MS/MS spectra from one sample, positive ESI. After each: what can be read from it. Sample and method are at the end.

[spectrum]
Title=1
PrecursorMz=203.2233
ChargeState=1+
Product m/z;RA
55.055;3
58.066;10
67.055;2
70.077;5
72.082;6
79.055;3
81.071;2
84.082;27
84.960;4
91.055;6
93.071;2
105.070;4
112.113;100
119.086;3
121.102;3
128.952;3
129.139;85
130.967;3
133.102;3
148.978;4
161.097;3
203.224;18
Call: [M+H]+, C10H26N4, NCCCNCCCCNCCCN, Spermine [level 2]. RT 116 s.
Assigned peaks: 58.066 C3H8N+; 72.082 C4H10N+; 84.082 C5H10N+; 129.139 C7H17N2+ (loss of C3H10N2); 203.224 C10H27N4+ precursor

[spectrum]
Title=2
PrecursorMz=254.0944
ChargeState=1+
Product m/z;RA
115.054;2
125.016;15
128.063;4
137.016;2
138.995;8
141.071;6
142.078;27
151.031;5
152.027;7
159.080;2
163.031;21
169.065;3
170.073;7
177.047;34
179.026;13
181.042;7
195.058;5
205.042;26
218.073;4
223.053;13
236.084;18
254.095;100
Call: C13H17ClNO2+; most likely C13H16ClNO2 as [M+H]+. No structure assigned. (p = 0.95). RT 118 s.
Structure candidates for C13H16ClNO2 [M+H]+, most likely first: Cyclohexanone, 2-(2-chlorophenyl)-6-hydroxy-2-(methylamino), CNC1(c2ccccc2Cl)CCCC(O)C1=O 0.29; CNC1(c2ccccc2Cl)CCC(O)CC1=O 0.18; 4-Hydroxyketamine, CNC1(c2ccccc2Cl)CC(O)CCC1=O 0.13; none of these 0.40
Assigned peaks: 115.054 C9H7+; 125.016 C7H6Cl+; 128.063 C10H8+•; 137.016 C8H6Cl+; 138.995 C7H4ClO+; 141.071 C11H9+; 142.078 C11H10+•; 151.031 C9H8Cl+; 152.027 C8H7ClN+; 159.080 C11H11O+ (loss of C2H6ClNO); 163.031 C10H8Cl+ (loss of C3H9NO2); 170.073 C12H10O+•; 177.047 C11H10Cl+ (loss of C2H7NO2); 179.026 C10H8ClO+ (loss of C3H9NO); 181.042 C10H10ClO+ (loss of C3H7NO); 195.058 C11H12ClO+ (loss of C2H5NO); 205.042 C12H10ClO+ (loss of CH7NO); 223.053 C12H12ClO2+ (loss of CH5N); 236.084 C13H15ClNO+ (loss of H2O); 254.095 C13H17ClNO2+ precursor

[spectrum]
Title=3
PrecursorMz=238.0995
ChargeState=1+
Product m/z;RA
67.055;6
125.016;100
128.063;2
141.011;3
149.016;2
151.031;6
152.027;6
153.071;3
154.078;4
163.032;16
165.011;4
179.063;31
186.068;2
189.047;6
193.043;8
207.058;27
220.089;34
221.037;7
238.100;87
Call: C13H16ClNO, seen as [M+H]+. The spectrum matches Ketamine, CNC1(c2ccccc2Cl)CCCCC1=O (MSI level 2). RT 116 s.
Assigned peaks: 67.055 C5H7+; 125.016 C7H6Cl+ chlorobenzyl; 141.011 C7H6ClO+ (loss of C6H11N); 149.016 C9H6Cl+ (loss of C4H11NO); 151.031 C9H8Cl+ (loss of C4H9NO); 152.027 C8H7ClN+ (loss of C5H10O); 163.032 C10H8Cl+ (loss of C3H9NO); 165.011 C9H6ClO+ (loss of C4H11N); 179.063 C11H12Cl+ (loss of C2H5NO); 189.047 C12H10Cl+ (loss of CH7NO); 207.058 C12H12ClO+ (loss of CH5N); 220.089 C13H15ClN+ (loss of H2O); 238.100 C13H17ClNO+ precursor

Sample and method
Organism: Mus musculus
Mass spectrometer: Q Exactive Plus
Sample: latitude and longitude as deposited: 35.19 N, 97.44 W; health: influenza; material: lung tissue; treatment: influenza A virus infection; extract: methanol-water then dichloromethane-methanol; method: C8 reverse phase, positive polarity, ddMS2, Q Exactive Plus
Project: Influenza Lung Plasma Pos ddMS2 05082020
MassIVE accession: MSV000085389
